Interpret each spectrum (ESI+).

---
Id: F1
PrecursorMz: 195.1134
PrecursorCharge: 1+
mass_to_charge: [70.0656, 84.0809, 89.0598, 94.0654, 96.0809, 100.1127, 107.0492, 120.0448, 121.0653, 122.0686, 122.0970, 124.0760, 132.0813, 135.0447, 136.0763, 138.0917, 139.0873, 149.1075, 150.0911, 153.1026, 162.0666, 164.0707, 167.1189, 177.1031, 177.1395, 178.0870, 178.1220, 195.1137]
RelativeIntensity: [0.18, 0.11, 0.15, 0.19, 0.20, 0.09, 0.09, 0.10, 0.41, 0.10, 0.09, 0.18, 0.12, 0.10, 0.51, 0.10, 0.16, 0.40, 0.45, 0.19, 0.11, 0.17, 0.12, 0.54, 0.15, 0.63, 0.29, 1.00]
label: ["C4H8N+", "C5H10N+", null, "C6H8N+", "C6H10N+ (C4H5NO2 lost)", null, "C7H7O+ (C3H8N2O lost)", "C7H6NO+ (C3H9NO lost)", "C8H9O+ (C2H6N2O lost)", null, "C8H12N+ (C2H3NO2 lost)", "C7H10NO+ (C3H5NO lost)", "C9H10N+ (CH5NO2 lost)", "C8H7O2+ (C2H8N2 lost)", "C8H10NO+ (C2H5NO lost)", "C8H12NO+ (C2H3NO lost)", "C7H11N2O+ (C3H4O lost)", "C9H13N2+ (CH2O2 lost)", "C9H12NO+ (CH3NO lost)", "C8H13N2O+ (C2H2O lost)", null, "C9H10NO2+ (CH5N lost)", "C9H15N2O+ (CO lost)", "C10H13N2O+ (H2O lost)", null, "C10H12NO2+ (NH3 lost)", null, "C10H15N2O2+ (precursor)"]
Annotation: Composition C10H15N2O2+; not identified further. tR 2.4 min.

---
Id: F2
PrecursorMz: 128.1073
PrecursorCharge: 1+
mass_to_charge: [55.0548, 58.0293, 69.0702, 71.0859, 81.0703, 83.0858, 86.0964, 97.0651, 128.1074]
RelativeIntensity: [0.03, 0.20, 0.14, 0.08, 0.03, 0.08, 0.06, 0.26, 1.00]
label: ["C4H7+ (C3H7NO lost)", "C2H4NO+ (C5H10 lost)", "C5H9+ (C2H5NO lost)", "C5H11+ (C2H3NO lost)", "C6H9+ (CH5NO lost)", "C6H11+ (CH3NO lost)", "C5H12N+ (C2H2O lost)", "C6H9O+ (CH5N lost)", "C7H14NO+ (precursor)"]
Annotation: Composition C7H14NO+; not identified further. tR 2.5 min.

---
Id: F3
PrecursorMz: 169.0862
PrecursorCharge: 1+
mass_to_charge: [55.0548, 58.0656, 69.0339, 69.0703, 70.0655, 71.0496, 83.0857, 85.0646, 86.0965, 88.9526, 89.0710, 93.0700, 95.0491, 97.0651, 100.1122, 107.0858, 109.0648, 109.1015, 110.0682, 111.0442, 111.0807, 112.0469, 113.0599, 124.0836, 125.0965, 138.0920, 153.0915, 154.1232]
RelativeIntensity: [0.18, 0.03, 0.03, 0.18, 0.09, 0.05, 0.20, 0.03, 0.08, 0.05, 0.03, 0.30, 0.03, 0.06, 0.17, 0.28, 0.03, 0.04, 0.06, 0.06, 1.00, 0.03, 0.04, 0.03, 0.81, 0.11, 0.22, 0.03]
label: ["C4H7+", null, null, "C5H9+", null, "C4H7O+ (C5H6O2 lost)", "C6H11+ (C3H2O3 lost)", null, null, null, null, "C7H9+ (C2H4O3 lost)", null, "C6H9O+ (C3H4O2 lost)", null, "C8H11+ (CH2O3 lost)", null, null, null, "C6H7O2+ (C3H6O lost)", "C7H11O+ (C2H2O2 lost)", null, null, null, "C8H13O+ (CO2 lost)", null, null, null]
Annotation: Composition C9H13O3+; not identified further. tR 2.6 min.

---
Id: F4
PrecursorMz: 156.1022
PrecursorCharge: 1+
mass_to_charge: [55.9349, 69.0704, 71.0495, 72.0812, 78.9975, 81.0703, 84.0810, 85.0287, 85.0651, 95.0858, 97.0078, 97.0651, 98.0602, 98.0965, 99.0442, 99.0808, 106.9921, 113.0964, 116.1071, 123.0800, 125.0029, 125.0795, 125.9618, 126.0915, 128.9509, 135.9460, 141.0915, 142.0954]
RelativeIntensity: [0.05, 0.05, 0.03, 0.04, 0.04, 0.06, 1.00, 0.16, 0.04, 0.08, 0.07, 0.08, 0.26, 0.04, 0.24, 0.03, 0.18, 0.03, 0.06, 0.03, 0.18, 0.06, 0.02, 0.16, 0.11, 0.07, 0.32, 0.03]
label: [null, "C5H9+ (C3H5NO2 lost)", null, null, null, "C6H9+ (C2H5NO2 lost)", "C5H10N+ (C3H4O2 lost)", "C4H5O2+ (C4H9N lost)", "C5H9O+ (C3H5NO lost)", "C7H11+ (CH3NO2 lost)", null, "C6H9O+ (C2H5NO lost)", "C5H8NO+ (C3H6O lost)", null, "C5H7O2+ (C3H7N lost)", null, null, null, null, null, null, null, null, "C7H12NO+ (CH2O lost)", null, null, null, null]
Annotation: Composition C8H14NO2+; not identified further. tR 2.4 min.

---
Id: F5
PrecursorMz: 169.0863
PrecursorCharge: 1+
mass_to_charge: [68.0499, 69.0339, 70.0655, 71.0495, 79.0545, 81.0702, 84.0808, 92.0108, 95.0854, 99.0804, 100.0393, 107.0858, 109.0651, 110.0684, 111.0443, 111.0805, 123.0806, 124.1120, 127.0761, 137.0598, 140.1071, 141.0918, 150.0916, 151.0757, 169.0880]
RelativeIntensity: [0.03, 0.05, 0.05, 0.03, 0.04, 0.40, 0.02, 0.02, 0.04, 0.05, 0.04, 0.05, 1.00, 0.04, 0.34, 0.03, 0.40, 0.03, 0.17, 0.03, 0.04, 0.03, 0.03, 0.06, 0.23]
label: [null, "C4H5O+", null, null, null, "C6H9+ (C3H4O3 lost)", null, null, null, "C6H11O+ (C3H2O2 lost)", null, "C8H11+ (CH2O3 lost)", "C7H9O+ (C2H4O2 lost)", null, "C6H7O2+ (C3H6O lost)", null, "C8H11O+ (CH2O2 lost)", null, "C7H11O2+ (C2H2O lost)", null, null, null, null, "C9H11O2+ (H2O lost)", "C9H13O3+ (precursor)"]
Annotation: Composition C9H13O3+; not identified further. tR 2.5 min.

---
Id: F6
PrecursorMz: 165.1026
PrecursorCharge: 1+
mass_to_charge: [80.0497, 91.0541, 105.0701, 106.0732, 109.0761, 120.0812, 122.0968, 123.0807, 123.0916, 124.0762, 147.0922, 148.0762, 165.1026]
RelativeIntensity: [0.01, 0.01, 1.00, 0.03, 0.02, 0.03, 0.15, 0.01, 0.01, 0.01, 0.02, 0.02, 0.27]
label: [null, null, "C8H9+ (CH4N2O lost)", null, null, null, "C8H12N+ (HNCO lost)", null, null, null, null, null, "C9H13N2O+ (precursor)"]
Annotation: Composition C9H13N2O+; not identified further. tR 2.6 min.

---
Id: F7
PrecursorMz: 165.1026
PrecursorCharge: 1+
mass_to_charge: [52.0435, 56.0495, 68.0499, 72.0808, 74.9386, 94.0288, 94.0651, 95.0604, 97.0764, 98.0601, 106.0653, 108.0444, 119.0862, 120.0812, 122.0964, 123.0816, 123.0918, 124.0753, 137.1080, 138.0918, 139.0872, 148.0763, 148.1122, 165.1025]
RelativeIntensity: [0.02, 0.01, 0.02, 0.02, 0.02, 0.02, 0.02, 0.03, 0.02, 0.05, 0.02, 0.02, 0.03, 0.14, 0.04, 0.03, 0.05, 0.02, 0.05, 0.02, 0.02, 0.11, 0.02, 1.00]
label: [null, "C3H6N+", "C4H6N+ (C5H7NO lost)", "C4H10N+ (C5H3NO lost)", null, "C5H4NO+ (C4H9N lost)", "C6H8N+ (C3H5NO lost)", "C5H7N2+ (C4H6O lost)", "C5H9N2+ (C4H4O lost)", "C5H8NO+ (C4H5N lost)", "C7H8N+ (C2H5NO lost)", "C6H6NO+ (C3H7N lost)", null, "C8H10N+ (CH3NO lost)", "C8H12N+ (HNCO lost)", "C8H11O+ (CH2N2 lost)", "C7H11N2+ (C2H2O lost)", "C7H10NO+ (C2H3N lost)", "C8H13N2+ (CO lost)", "C8H12NO+ (HCN lost)", "C7H11N2O+ (C2H2 lost)", "C9H10NO+ (NH3 lost)", null, "C9H13N2O+ (precursor)"]
Annotation: Composition C9H13N2O+; not identified further. tR 2.4 min.

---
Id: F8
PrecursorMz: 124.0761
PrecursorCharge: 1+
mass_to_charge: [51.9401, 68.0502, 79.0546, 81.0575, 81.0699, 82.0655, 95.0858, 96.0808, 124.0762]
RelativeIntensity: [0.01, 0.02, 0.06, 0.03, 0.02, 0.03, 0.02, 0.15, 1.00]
label: [null, "C4H6N+ (C3H4O lost)", "C6H7+ (CH3NO lost)", null, "C6H9+ (HNCO lost)", "C5H8N+ (C2H2O lost)", null, "C6H10N+ (CO lost)", "C7H10NO+ (precursor)"]
Annotation: Composition C7H10NO+; not identified further. tR 2.6 min.

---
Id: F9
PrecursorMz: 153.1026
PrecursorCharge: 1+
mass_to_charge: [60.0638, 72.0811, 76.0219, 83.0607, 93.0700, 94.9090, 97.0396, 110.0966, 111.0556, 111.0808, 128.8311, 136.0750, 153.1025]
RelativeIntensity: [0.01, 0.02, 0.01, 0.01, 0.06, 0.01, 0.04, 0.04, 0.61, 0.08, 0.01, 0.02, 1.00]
label: [null, null, null, null, "C7H9+ (CH4N2O lost)", null, "C4H5N2O+ (C4H8 lost)", "C7H12N+ (HNCO lost)", "C5H7N2O+ (C3H6 lost)", "C7H11O+ (CH2N2 lost)", null, null, "C8H13N2O+ (precursor)"]
Annotation: Composition C8H13N2O+; not identified further. tR 2.4 min.

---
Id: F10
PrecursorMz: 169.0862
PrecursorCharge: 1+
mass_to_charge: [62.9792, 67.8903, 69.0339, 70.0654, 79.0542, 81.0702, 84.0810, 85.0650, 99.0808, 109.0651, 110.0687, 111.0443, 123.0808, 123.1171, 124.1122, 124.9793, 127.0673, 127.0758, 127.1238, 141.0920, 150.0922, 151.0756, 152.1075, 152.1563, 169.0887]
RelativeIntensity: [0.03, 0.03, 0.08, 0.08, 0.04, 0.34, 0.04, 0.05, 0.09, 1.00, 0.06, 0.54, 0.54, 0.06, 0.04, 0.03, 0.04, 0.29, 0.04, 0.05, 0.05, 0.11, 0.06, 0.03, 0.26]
label: [null, null, "C4H5O+", null, null, "C6H9+ (C3H4O3 lost)", null, "C5H9O+ (C4H4O2 lost)", "C6H11O+ (C3H2O2 lost)", "C7H9O+ (C2H4O2 lost)", null, "C6H7O2+ (C3H6O lost)", "C8H11O+ (CH2O2 lost)", null, null, null, null, "C7H11O2+ (C2H2O lost)", null, "C8H13O2+ (CO lost)", null, "C9H11O2+ (H2O lost)", null, null, null]
Annotation: Composition C9H13O3+; not identified further. tR 2.5 min.

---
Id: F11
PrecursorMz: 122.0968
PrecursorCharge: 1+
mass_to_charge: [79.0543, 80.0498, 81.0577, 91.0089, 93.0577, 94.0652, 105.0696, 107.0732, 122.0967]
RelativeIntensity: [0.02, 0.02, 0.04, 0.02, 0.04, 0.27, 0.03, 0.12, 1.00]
label: ["C6H7+ (C2H5N lost)", "C5H6N+ (C3H6 lost)", null, null, "C6H7N+•", "C6H8N+ (C2H4 lost)", "C8H9+ (NH3 lost)", "C7H9N+•", "C8H12N+ (precursor)"]
Annotation: Composition C8H12N+; not identified further. tR 2.4 min.

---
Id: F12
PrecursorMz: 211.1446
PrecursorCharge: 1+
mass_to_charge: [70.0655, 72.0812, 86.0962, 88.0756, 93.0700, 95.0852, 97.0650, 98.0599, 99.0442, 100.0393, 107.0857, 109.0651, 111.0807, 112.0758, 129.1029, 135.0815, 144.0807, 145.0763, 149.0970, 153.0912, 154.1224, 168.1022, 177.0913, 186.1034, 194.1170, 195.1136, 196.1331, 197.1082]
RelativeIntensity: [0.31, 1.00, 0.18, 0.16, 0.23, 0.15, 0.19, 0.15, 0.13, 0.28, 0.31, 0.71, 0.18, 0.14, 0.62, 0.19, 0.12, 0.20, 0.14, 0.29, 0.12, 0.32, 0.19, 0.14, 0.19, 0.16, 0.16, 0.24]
label: ["C4H8N+", "C4H10N+", "C5H12N+", "C4H10NO+", "C7H9+", "C7H11+", "C6H9O+", "C5H8NO+", "C5H7O2+", "C4H6NO2+", "C8H11+", "C7H9O+", "C7H11O+", "C6H10NO+ (C5H9NO lost)", "C6H13N2O+ (C5H6O lost)", "C9H11O+ (C2H8N2O lost)", "C10H10N+ (CH9NO2 lost)", "C9H9N2+ (C2H10O2 lost)", "C10H13O+ (CH6N2O lost)", "C9H13O2+ (C2H6N2 lost)", "C9H16NO+ (C2H3NO lost)", "C9H14NO2+ (C2H5N lost)", null, null, null, "C10H15N2O2+ (CH4 lost)", null, null]
Annotation: Composition C11H19N2O2+; not identified further. tR 2.6 min.

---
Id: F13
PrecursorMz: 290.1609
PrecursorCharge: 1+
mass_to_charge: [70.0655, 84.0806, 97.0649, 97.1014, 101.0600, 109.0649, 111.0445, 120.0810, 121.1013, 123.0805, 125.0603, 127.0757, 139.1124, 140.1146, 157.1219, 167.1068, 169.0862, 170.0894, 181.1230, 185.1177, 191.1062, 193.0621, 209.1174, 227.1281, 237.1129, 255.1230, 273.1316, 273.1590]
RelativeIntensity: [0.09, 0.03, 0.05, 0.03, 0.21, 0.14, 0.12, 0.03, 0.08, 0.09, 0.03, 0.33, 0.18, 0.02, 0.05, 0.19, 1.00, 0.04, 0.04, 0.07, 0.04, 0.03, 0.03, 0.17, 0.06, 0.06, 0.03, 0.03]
label: [null, null, "C6H9O+", null, "C5H9O2+", "C7H9O+", "C6H7O2+", null, "C9H13+", "C8H11O+", null, "C7H11O2+", "C9H15O+", null, "C9H17O2+", "C10H15O2+", "C9H13O3+", null, "C11H17O2+", "C10H17O3+", null, null, null, "C12H19O4+ (CH5NO2 lost)", "C13H17O4+ (2 H2O + NH3 lost)", "C13H19O5+ (H2O + NH3 lost)", null, null]
Annotation: Ion C13H24NO6+, likely [M+NH4]+ of C13H20O6; structure open. tR 2.5 min.
Candidates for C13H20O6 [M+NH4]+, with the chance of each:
  6,8-dioxotridecanedioic acid, O=C(O)CCCCC(=O)CC(=O)CCCCC(=O)O (0.05)
  CCC1CC(=O)OC(C)CC(=O)OC(C)CC(=O)O1 (0.03)
  CC(C)(CC(=O)CC(=O)CC(C)(C)C(=O)O)C(=O)O (in silico) (0.03)
  not listed (0.89)

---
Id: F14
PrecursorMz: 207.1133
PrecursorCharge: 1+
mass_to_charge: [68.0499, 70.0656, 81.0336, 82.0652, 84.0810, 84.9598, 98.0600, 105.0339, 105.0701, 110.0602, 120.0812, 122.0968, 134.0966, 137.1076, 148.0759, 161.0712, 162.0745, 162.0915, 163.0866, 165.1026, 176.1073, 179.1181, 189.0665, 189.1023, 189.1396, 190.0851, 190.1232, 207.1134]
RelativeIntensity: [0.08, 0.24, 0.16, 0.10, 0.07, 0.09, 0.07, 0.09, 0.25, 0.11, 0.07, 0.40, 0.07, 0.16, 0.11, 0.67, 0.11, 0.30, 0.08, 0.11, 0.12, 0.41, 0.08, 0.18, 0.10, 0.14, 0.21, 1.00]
label: ["C4H6N+", "C4H8N+", "C5H5O+", "C5H8N+", "C5H10N+", null, "C5H8NO+", "C7H5O+", "C8H9+", "C6H8NO+ (C5H7NO lost)", "C8H10N+ (C3H5NO2 lost)", "C8H12N+ (C3H3NO2 lost)", "C9H12N+ (C2H3NO2 lost)", "C8H13N2+ (C3H2O2 lost)", "C9H10NO+ (C2H5NO lost)", "C9H9N2O+ (C2H6O lost)", null, "C10H12NO+ (CH3NO lost)", "C9H11N2O+ (C2H4O lost)", "C9H13N2O+ (C2H2O lost)", null, "C10H15N2O+ (CO lost)", null, "C11H13N2O+ (H2O lost)", null, null, null, "C11H15N2O2+ (precursor)"]
Annotation: Composition C11H15N2O2+; not identified further. tR 2.5 min.

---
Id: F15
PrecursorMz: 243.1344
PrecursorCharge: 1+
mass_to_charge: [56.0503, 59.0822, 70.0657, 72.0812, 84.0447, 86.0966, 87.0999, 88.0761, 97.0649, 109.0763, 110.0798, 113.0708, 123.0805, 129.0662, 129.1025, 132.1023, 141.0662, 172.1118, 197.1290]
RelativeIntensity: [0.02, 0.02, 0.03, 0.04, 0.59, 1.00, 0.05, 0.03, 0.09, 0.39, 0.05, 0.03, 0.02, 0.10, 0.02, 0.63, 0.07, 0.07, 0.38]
label: ["C3H6N+", null, "C4H8N+", "C4H10N+", "C4H6NO+", "C5H12N+", null, null, null, null, null, null, null, "C5H9N2O2+", null, "C6H14NO2+", null, null, "C10H17N2O2+ (CH2O2 lost)"]
Annotation: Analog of Pyroglutamylvaline (CC(C)C(NC(=O)C1CCC(=O)N1)C(=O)O); mass difference +14.0157, +CH2. Ion C11H19N2O4+, neutral C11H18N2O4. The scaffold is a hypothesis. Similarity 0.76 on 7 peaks. tR 2.4 min.

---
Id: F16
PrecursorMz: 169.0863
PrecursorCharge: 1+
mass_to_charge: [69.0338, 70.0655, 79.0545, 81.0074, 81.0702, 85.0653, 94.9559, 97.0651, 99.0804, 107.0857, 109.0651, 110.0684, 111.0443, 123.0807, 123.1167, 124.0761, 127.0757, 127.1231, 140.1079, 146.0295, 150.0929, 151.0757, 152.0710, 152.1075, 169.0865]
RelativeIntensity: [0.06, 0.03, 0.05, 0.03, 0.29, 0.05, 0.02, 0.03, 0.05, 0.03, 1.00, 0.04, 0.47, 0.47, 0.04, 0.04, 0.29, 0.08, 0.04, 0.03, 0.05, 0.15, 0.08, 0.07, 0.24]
label: ["C4H5O+", null, "C6H7+ (C3H6O3 lost)", null, "C6H9+ (C3H4O3 lost)", "C5H9O+ (C4H4O2 lost)", null, null, "C6H11O+ (C3H2O2 lost)", null, "C7H9O+ (C2H4O2 lost)", null, "C6H7O2+ (C3H6O lost)", "C8H11O+ (CH2O2 lost)", null, null, "C7H11O2+ (C2H2O lost)", null, null, null, null, "C9H11O2+ (H2O lost)", null, null, "C9H13O3+ (precursor)"]
Annotation: Composition C9H13O3+; not identified further. tR 2.4 min.

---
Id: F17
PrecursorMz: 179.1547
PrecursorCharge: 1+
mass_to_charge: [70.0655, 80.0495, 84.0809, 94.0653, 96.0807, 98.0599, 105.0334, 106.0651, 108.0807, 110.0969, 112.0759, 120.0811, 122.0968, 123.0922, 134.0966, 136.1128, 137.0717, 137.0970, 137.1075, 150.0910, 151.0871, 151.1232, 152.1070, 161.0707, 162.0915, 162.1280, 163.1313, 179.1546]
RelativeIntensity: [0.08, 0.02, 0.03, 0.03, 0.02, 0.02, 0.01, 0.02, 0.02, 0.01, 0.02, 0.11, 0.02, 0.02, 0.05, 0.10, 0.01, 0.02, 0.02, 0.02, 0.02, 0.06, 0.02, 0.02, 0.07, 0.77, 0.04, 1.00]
label: ["C4H8N+", null, null, null, null, null, null, null, null, null, null, "C8H10N+ (C3H9N lost)", null, null, "C9H12N+ (C2H7N lost)", "C9H14N+ (C2H5N lost)", null, null, null, null, null, "C9H15N2+ (C2H4 lost)", null, null, null, "C11H16N+ (NH3 lost)", null, "C11H19N2+ (precursor)"]
Annotation: Ion C11H19N2+, likely [M+H]+ of C11H18N2; structure open. tR 2.5 min.

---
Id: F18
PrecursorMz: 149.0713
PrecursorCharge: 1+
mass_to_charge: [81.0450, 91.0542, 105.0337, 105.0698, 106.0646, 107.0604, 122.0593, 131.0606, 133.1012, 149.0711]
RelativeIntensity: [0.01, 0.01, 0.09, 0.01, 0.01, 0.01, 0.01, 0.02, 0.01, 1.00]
label: ["C4H5N2+ (C4H4O lost)", "C7H7+ (CH2N2O lost)", "C7H5O+ (CH4N2 lost)", null, "C7H8N+ (HNCO lost)", "C6H7N2+ (C2H2O lost)", "C7H8NO+ (HCN lost)", "C8H7N2+ (H2O lost)", null, "C8H9N2O+ (precursor)"]
Annotation: Composition C8H9N2O+; not identified further. tR 2.6 min.

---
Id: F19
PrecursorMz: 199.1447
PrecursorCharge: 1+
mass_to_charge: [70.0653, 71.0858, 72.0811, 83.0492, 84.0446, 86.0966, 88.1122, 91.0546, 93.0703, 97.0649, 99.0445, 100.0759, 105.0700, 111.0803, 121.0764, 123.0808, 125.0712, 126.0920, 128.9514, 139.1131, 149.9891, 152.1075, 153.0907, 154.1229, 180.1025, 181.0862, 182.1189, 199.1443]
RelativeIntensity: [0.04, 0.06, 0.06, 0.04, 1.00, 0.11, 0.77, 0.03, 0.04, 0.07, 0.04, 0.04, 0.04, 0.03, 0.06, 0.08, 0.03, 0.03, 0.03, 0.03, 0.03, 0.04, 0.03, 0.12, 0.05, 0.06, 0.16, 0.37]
label: [null, "C5H11+", "C4H10N+", null, "C4H6NO+", "C5H12N+", "C5H14N+", null, null, "C6H9O+", null, "C5H10NO+ (C5H9NO lost)", "C8H9+ (C2H10N2O2 lost)", null, "C7H9N2+ (C3H10O2 lost)", "C8H11O+ (C2H8N2O lost)", null, null, null, null, null, null, null, "C9H16NO+ (CH3NO lost)", null, null, "C10H16NO2+ (NH3 lost)", "C10H19N2O2+ (precursor)"]
Annotation: Composition C10H19N2O2+; not identified further. Class: Carboxylic acids and derivatives. tR 2.6 min.

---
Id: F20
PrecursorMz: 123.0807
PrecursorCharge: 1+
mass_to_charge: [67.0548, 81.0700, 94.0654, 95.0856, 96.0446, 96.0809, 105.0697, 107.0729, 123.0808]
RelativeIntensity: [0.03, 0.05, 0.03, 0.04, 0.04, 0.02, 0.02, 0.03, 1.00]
label: ["C5H7+ (C3H4O lost)", "C6H9+ (C2H2O lost)", null, "C7H11+ (CO lost)", null, null, "C8H9+ (H2O lost)", null, "C8H11O+ (precursor)"]
Annotation: Composition C8H11O+; not identified further. tR 2.5 min.
Candidates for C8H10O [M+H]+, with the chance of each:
  1,2,3,5-tetrahydropentalen-2-ol, OC1CC2=CCC=C2C1 (0.08)
  1-methylbicyclo[2.2.1]hept-2-en-7-one, CC12C=CC(CC1)C2=O (0.04)
  not listed (0.88)

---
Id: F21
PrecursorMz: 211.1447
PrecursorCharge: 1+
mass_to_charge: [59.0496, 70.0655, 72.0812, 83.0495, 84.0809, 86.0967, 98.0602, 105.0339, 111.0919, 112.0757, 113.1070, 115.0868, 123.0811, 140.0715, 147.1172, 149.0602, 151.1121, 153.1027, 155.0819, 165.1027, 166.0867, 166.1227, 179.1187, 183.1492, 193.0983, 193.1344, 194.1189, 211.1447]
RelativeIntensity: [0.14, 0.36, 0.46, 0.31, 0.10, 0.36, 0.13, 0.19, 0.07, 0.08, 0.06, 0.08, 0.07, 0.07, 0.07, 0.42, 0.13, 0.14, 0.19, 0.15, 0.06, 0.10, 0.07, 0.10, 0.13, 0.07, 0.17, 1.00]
label: ["C3H7O+", "C4H8N+", "C4H10N+", "C5H7O+", "C5H10N+", "C5H12N+", "C5H8NO+", "C7H5O+", "C6H11N2+", "C6H10NO+ (C5H9NO lost)", "C6H13N2+ (C5H6O2 lost)", "C5H11N2O+ (C6H8O lost)", "C8H11O+ (C3H8N2O lost)", "C7H10NO2+ (C4H9N lost)", null, null, "C10H15O+ (CH4N2O lost)", "C8H13N2O+ (C3H6O lost)", "C7H11N2O2+ (C4H8 lost)", "C9H13N2O+ (C2H6O lost)", "C9H12NO2+ (C2H7N lost)", "C10H16NO+ (CH3NO lost)", "C10H15N2O+ (CH4O lost)", "C10H19N2O+ (CO lost)", null, "C11H17N2O+ (H2O lost)", "C11H16NO2+ (NH3 lost)", "C11H19N2O2+ (precursor)"]
Annotation: Ion C11H19N2O2+, likely [M+H]+ of C11H18N2O2; structure open. tR 2.5 min.

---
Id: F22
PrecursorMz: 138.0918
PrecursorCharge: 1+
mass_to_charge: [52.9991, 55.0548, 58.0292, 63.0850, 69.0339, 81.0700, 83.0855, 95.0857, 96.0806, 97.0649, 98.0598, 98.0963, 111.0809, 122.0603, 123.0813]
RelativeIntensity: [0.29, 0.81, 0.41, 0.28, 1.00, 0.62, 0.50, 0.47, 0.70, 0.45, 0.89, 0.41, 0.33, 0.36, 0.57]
label: [null, "C4H7+ (C4H5NO lost)", "C2H4NO+ (C6H8 lost)", null, "C4H5O+ (C4H7N lost)", "C6H9+ (C2H3NO lost)", "C6H11+ (C2HNO lost)", "C7H11+ (HNCO lost)", "C6H10N+ (C2H2O lost)", "C6H9O+ (C2H3N lost)", "C5H8NO+ (C3H4 lost)", null, "C7H11O+ (HCN lost)", "C7H8NO+ (CH4 lost)", null]
Annotation: Composition C8H12NO+; not identified further. tR 2.5 min.

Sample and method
Sample origin: Homo sapiens
Instrument: Q Exactive
Treatment: hydrogen peroxide bleaching
Method: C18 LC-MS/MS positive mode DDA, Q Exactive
Material: tooth crown (enamel and dentin)
Title: phase 3 300 human teeth samples
Repository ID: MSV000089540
